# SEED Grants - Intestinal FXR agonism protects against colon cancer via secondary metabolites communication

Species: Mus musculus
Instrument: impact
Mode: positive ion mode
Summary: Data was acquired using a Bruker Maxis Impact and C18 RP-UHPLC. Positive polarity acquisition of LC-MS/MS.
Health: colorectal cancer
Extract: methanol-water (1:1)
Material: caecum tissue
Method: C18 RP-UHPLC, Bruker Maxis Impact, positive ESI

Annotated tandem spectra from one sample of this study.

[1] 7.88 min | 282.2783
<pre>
282.278 [50] = precursor
265.253 [22] = C18H33O+ (NH3 lost)
264.267 [15] = C18H34N+ (H2O lost)
247.243 [31] = C18H31+ (H2O + NH3 lost)
240.268 [100] = C16H34N+ (C2H2O lost)
184.206 [16] = C12H26N+ (C6H10O lost)
163.145 [17]
156.174 [12] = C10H22N+
149.132 [35] = C11H17+
139.112 [19] = C9H15O+
135.117 [77] = C10H15+
125.095 [28] = C8H13O+
123.115 [16]
121.100 [77] = C9H13+
114.091 [57] = C6H12NO+
111.119 [21]
111.081 [45] = C7H11O+
109.102 [44] = C8H13+
107.086 [64] = C8H11+
100.076 [43] = C5H10NO+
97.101 [43] = C7H13+
97.065 [58] = C6H9O+
95.086 [57] = C7H11+
93.071 [43]
91.056 [21]
86.060 [21] = C4H8NO+
83.086 [16] = C6H11+
81.070 [15] = C6H9+
</pre>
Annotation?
Ion formula C18H36NO+; adduct and structure open. Likely class: Fatty Acyls. (p = 1.00)

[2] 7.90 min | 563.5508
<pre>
283.282 [19]
282.278 [100] = C18H36NO+
266.255 [6]
265.251 [28] = C18H33O+
248.246 [7]
247.241 [29] = C18H31+
212.201 [5] = C13H26NO+
198.184 [4] = C12H24NO+
191.179 [6] = C14H23+
177.164 [5] = C13H21+
170.153 [4]
165.162 [4]
163.148 [8] = C12H19+
156.138 [5] = C9H18NO+
153.126 [4]
149.132 [11] = C11H17+
142.122 [7] = C8H16NO+
139.112 [4]
135.116 [12] = C10H15+
128.106 [6] = C7H14NO+
125.096 [6] = C8H13O+
121.101 [7] = C9H13+
114.091 [7] = C6H12NO+
111.117 [9] = C8H15+
111.081 [5] = C7H11O+
109.101 [7] = C8H13+
100.076 [4] = C5H10NO+
97.102 [9] = C7H13+
</pre>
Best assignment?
Ion formula C36H71N2O2+; adduct and structure open. Likely class: Fatty Acyls. (p = 1.00)

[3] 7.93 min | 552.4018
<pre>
552.402 [16] = precursor
534.391 [4] = C28H57NO6P+ (H2O lost)
258.108 [3]
185.076 [5]
184.072 [100]
125.000 [5] = C2H6O4P+
104.107 [14] = C5H14NO+
</pre>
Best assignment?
Lipid: LPC 20:0 (C28H58NO7P, [M+H]+). The spectrum gives chain length, not branching or attachment site.

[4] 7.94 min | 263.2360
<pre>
263.233 [41]
246.225 [18]
245.224 [62] = C18H29+ (H2O lost)
219.206 [18]
195.170 [12]
175.149 [56] = C13H19+ (C5H12O lost)
165.162 [12] = C12H21+ (C6H10O lost)
161.134 [47]
149.137 [13]
148.121 [14]
147.116 [56] = C11H15+
145.097 [15]
135.114 [41]
133.100 [43] = C10H13+
123.117 [21] = C9H15+
121.100 [45] = C9H13+
119.086 [49] = C9H11+
109.100 [37] = C8H13+
108.089 [12]
107.087 [41]
106.076 [18]
105.071 [100] = C8H9+
103.054 [16] = C8H7+
97.063 [14]
96.089 [11]
95.087 [75]
93.070 [16] = C7H9+
91.055 [48] = C7H7+
</pre>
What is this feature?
Ion formula C18H31O+; adduct and structure open. Likely class: Fatty Acyls. Possibly formed in the source. (p = 1.00)

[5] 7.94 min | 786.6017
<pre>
786.601 [22] = precursor
185.076 [20]
184.073 [100]
125.000 [7] = C2H6O4P+
</pre>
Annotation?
Lipid: PC 36:2 (C44H84NO8P, [M+H]+). Only the total of carbons and double bonds is known.

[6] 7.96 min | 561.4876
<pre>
561.489 [62] = precursor
543.478 [30] = C36H63O3+ (H2O lost)
506.359 [54]
335.167 [49]
334.164 [21]
264.238 [20]
263.236 [87] = C18H31O+
245.226 [100] = C18H29+
193.156 [21]
189.163 [28] = C14H21+
175.147 [64] = C13H19+
165.163 [20] = C12H21+
165.128 [45] = C11H17O+
163.146 [42]
161.132 [34] = C12H17+
151.149 [23]
149.133 [56] = C11H17+
147.116 [52] = C11H15+
137.095 [20] = C9H13O+
135.117 [31] = C10H15+
133.101 [52] = C10H13+
123.117 [52] = C9H15+
121.100 [51] = C9H13+
119.086 [30] = C9H11+
109.101 [32] = C8H13+
107.085 [20] = C8H11+
97.101 [34] = C7H13+
95.087 [41]
</pre>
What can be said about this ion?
Ion formula C36H65O4+; adduct and structure open. Likely class: Fatty Acyls. (p = 1.00)

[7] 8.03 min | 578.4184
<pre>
578.420 [12] = precursor
185.076 [5]
184.073 [100]
124.999 [4]
104.108 [12] = C5H14NO+
</pre>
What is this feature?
Level 3: LPC 22:1 | C30H60NO7P | [M+H]+. The chain is known only by its carbons and double bonds.

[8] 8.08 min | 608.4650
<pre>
608.467 [20] = precursor
590.455 [5] = C32H65NO6P+ (H2O lost)
258.110 [5] = C8H21NO6P+
185.075 [5]
184.073 [100]
124.999 [4]
104.107 [13] = C5H14NO+
</pre>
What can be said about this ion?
Level 3: LPC 24:0 | C32H66NO7P | [M+H]+. The spectrum gives chain length, not branching or attachment site.

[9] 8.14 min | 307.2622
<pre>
307.258 [6]
209.153 [9] = C13H21O2+ (C7H14 lost)
191.178 [7] = C14H23+
177.163 [6] = C13H21+
173.129 [12]
159.114 [7]
149.129 [8]
149.094 [6]
147.114 [6]
145.102 [12] = C11H13+
137.132 [7] = C10H17+
135.115 [20]
133.101 [17] = C10H13+
131.084 [11] = C10H11+
123.117 [20] = C9H15+
121.104 [20]
119.085 [11] = C9H11+
117.069 [11] = C9H9+
110.104 [16]
109.101 [37] = C8H13+
107.085 [26] = C8H11+
105.069 [8] = C8H9+
95.086 [100] = C7H11+
93.070 [15] = C7H9+
91.055 [15] = C7H7+
82.075 [8]
81.069 [12] = C6H9+
79.055 [10] = C6H7+
</pre>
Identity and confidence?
Ion formula C20H35O2+; adduct and structure open. Likely class: Fatty Acyls. (p = 1.00)

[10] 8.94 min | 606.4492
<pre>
606.450 [19] = precursor
588.445 [6]
423.386 [3]
258.111 [4]
185.078 [7]
184.073 [100]
104.108 [15] = C5H14NO+
</pre>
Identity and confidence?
Lipid: LPC 24:1 (C32H64NO7P, [M+H]+). The chain is known only by its carbons and double bonds.

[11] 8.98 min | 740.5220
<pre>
738.493 [5]
661.663 [4]
629.134 [4]
600.508 [30]
599.503 [100] = C39H67O4+
330.279 [8] = C22H36NO+
314.276 [12]
313.273 [46] = C19H37O3+
290.087 [6]
264.266 [17] = C18H34N+
239.235 [14] = C16H31O+
235.162 [7]
204.084 [4]
203.175 [8]
191.128 [8] = C9H19O4+
184.073 [63]
183.107 [5]
177.112 [9]
175.146 [4]
171.116 [4]
161.138 [6]
157.102 [4]
145.088 [4]
139.112 [5] = C9H15O+
138.055 [5] = C7H8NO2+
133.085 [19]
115.112 [4] = C7H15O+
89.061 [8]
</pre>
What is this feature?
Ion formula C41H75NO8P+; adduct and structure open. Likely class: Glycerophospholipids. (p = 1.00)

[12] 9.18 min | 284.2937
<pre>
284.292 [100] = precursor
282.167 [2]
267.283 [8]
266.284 [32] = C18H36N+ (H2O lost)
248.918 [3]
246.895 [2]
243.103 [2]
242.106 [2]
226.896 [3]
224.232 [3]
224.105 [2]
213.138 [2]
192.879 [3]
182.188 [3]
154.158 [4] = C10H20N+
138.128 [3] = C9H16N+
118.081 [2]
111.116 [3] = C8H15+
108.086 [2]
98.098 [8]
95.086 [3] = C7H11+
91.057 [2]
88.075 [2] = C4H10NO+
84.083 [6]
82.067 [2]
81.094 [3]
81.071 [2]
79.055 [3] = C6H7+
</pre>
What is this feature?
Ion C18H38NO+, likely [M+H]+ of C18H37NO; structure open. (p = 0.90)

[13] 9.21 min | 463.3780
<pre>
446.374 [14] = C29H50O3+•
445.366 [19] = C29H49O3+ (H2O lost)
418.376 [8]
417.370 [44] = C28H49O2+ (CH2O2 lost)
399.362 [14] = C28H47O+ (CH2O2 + H2O lost)
348.339 [8]
347.329 [11] = C24H43O+
319.300 [11] = C22H39O+
291.230 [10] = C19H31O2+
277.173 [5]
249.144 [6]
233.152 [7] = C15H21O2+
221.155 [7]
205.125 [7]
189.126 [9] = C13H17O+
179.089 [5]
177.091 [19] = C11H13O2+
173.095 [8] = C12H13O+
167.067 [8]
160.129 [5]
153.089 [10]
151.076 [9] = C9H11O2+
149.054 [6]
140.078 [12]
139.075 [100] = C8H11O2+
137.058 [10]
125.063 [8]
110.112 [8]
</pre>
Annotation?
Ion formula probably C29H51O4+. (p = 0.83)

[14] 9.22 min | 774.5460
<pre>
633.524 [4]
390.276 [10]
386.274 [15]
385.273 [55]
292.300 [4] = C20H38N+
185.077 [8]
184.073 [100]
</pre>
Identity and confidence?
Ion formula C45H77NO7P+; adduct and structure open. Likely class: Glycerophospholipids. (p = 1.00)

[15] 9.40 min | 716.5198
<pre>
696.412 [4]
611.624 [4]
577.513 [12]
576.507 [37]
575.573 [4]
575.504 [100] = C37H67O4+
575.392 [4]
461.272 [4]
439.780 [4]
373.214 [5]
342.710 [4]
333.189 [5]
306.283 [6]
291.218 [4]
263.237 [12] = C18H31O+
239.240 [6]
219.165 [4]
216.058 [4]
205.145 [4]
184.072 [82]
177.111 [8]
145.122 [6] = C8H17O2+
137.132 [5] = C10H17+
133.089 [8]
123.119 [7]
109.100 [7] = C8H13+
95.081 [5]
89.060 [8]
</pre>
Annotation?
Ion formula C39H75NO8P+; adduct and structure open. Likely class: Glycerophospholipids. (p = 1.00)

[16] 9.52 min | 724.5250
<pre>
689.945 [7]
666.481 [8] = C38H69NO6P+ (C3H6O lost)
623.309 [6]
568.030 [6]
453.281 [7]
417.240 [8] = C21H38O6P+
364.258 [21] = C18H39NO4P+
362.277 [24]
361.273 [100] = C23H37O3+
359.216 [8] = C15H36O7P+
284.295 [16] = C18H38NO+
280.282 [8]
279.264 [15]
279.197 [6]
266.285 [14] = C18H36N+
203.179 [24] = C15H23+
203.142 [6] = C14H19O+
185.079 [8]
184.071 [46]
171.124 [10]
171.083 [7]
161.130 [11]
147.099 [9]
135.119 [13]
133.086 [14]
125.009 [6]
124.085 [9]
108.092 [7]
</pre>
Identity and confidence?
Ion formula C41H75NO7P+; adduct and structure open. Likely class: Glycerophospholipids. (p = 0.99)

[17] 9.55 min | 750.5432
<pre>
611.534 [7]
610.526 [46]
609.523 [100] = C41H69O3+
397.273 [5] = C26H37O3+
385.268 [4] = C18H42O6P+
354.280 [10] = C24H36NO+
225.255 [6]
191.125 [4]
184.072 [26]
164.010 [4]
145.102 [3]
133.087 [5]
</pre>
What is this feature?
Ion formula C43H77NO7P+; adduct and structure open. Likely class: Glycerophospholipids. (p = 0.99)

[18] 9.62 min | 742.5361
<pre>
740.458 [5]
703.468 [9]
612.374 [5]
604.543 [6]
603.525 [7]
602.517 [54]
601.519 [100] = C39H69O4+
579.365 [5]
339.285 [4]
306.278 [8] = C20H36NO+
279.270 [6] = C19H35O+
265.250 [8]
263.234 [9] = C18H31O+
247.240 [5] = C18H31+
205.141 [8]
203.159 [5]
199.094 [5]
191.126 [5] = C9H19O4+
185.077 [5]
184.072 [72]
177.164 [5] = C13H21+
168.060 [6]
147.101 [5] = C7H15O3+
145.126 [5]
145.076 [5]
121.106 [7]
95.087 [11]
89.059 [5]
</pre>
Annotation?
Ion formula C41H77NO8P+; adduct and structure open. Likely class: Glycerophospholipids. (p = 0.99)

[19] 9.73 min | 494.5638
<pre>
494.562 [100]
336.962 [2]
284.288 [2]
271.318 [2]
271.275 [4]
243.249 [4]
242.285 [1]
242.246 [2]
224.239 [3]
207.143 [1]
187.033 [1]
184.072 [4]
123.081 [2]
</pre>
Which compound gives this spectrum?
No confident match or formula.

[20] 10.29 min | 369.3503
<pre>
369.349 [44] = precursor
287.275 [8]
243.209 [10] = C18H27+
233.227 [8] = C17H29+
215.180 [23] = C16H23+
201.161 [13]
189.162 [13] = C14H21+
187.148 [9] = C14H19+
175.146 [34] = C13H19+
163.146 [11]
162.135 [10]
161.132 [61] = C12H17+
159.117 [13] = C12H15+
149.130 [22]
148.121 [9]
147.116 [100] = C11H15+
145.101 [8] = C11H13+
135.116 [35] = C10H15+
133.101 [22] = C10H13+
123.114 [12]
121.102 [18] = C9H13+
119.085 [23] = C9H11+
109.102 [28] = C8H13+
107.086 [22] = C8H11+
105.070 [25] = C8H9+
95.087 [21] = C7H11+
93.070 [15] = C7H9+
91.053 [10] = C7H7+
</pre>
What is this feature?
Ion formula C27H45+; adduct and structure open. Likely class: Steroids and steroid derivatives. (p = 1.00)

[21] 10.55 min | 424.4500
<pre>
424.450 [100] = precursor
385.206 [1]
365.132 [1]
354.372 [1] = C23H48NO+ (C5H10 lost)
312.323 [3] = C20H42NO+
285.298 [1]
284.295 [2] = C18H38NO+
280.117 [1]
279.093 [1]
258.269 [1]
257.266 [1]
256.262 [3] = C16H34NO+
243.284 [1]
242.297 [1]
229.236 [1]
228.230 [3] = C14H30NO+
224.232 [1]
203.110 [1]
201.205 [1]
200.200 [10] = C12H26NO+
172.170 [5] = C10H22NO+
149.016 [1]
130.120 [1]
125.110 [1]
116.106 [1] = C6H14NO+
102.097 [1]
98.987 [1]
88.074 [1]
</pre>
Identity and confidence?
Ion C28H58NO+, likely [M+H]+ of C28H57NO; structure open. Likely class: Fatty Acyls. (p = 0.91).
Candidates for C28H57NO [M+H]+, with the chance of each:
  46% N-hexadecyldodecanamide, CCCCCCCCCCCCCCCCNC(=O)CCCCCCCCCCC
  14% N-dodecylhexadecanamide, CCCCCCCCCCCCCCCC(=O)NCCCCCCCCCCCC
  7% N-octadecyldecanamide, CCCCCCCCCCCCCCCCCCNC(=O)CCCCCCCCC
  4% N-octylicosanamide, CCCCCCCCCCCCCCCCCCCC(=O)NCCCCCCCC
  3% N-tetradecyltetradecanamide, CCCCCCCCCCCCCCNC(=O)CCCCCCCCCCCCC
  26% something else

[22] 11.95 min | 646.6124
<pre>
629.605 [6]
628.596 [14]
610.589 [7] = C42H76NO+ (2 H2O lost)
607.044 [4]
589.059 [4]
402.197 [4]
300.121 [4]
282.279 [21] = C18H36NO+
281.265 [8]
280.260 [11]
265.268 [25]
264.267 [100] = C18H34N+
263.254 [15]
262.251 [56] = C18H32N+
253.268 [4]
252.264 [7]
250.255 [5]
242.031 [4]
82.066 [6]
</pre>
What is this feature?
[M+H]+ of Cer 42:3;O2, C42H79NO3 (rule-based lipid annotation). Sum composition; the individual chains are not resolved.

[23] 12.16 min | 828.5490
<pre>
828.552 [56] = precursor
808.595 [4]
771.481 [7]
770.483 [22] = C43H72NaO8P+•
769.480 [41] = C43H71NaO8P+ (C3H9N lost)
647.487 [9]
646.487 [42]
645.485 [100]
624.504 [5]
623.502 [14]
502.334 [4]
465.236 [4]
337.272 [8]
305.978 [10]
185.074 [4]
184.072 [75]
164.991 [5] = C2H7NaO5P+
146.981 [55] = C2H5NaO4P+
</pre>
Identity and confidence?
Ion formula C46H80NNaO8P+; adduct and structure open. Likely class: Glycerophospholipids. (p = 0.98)
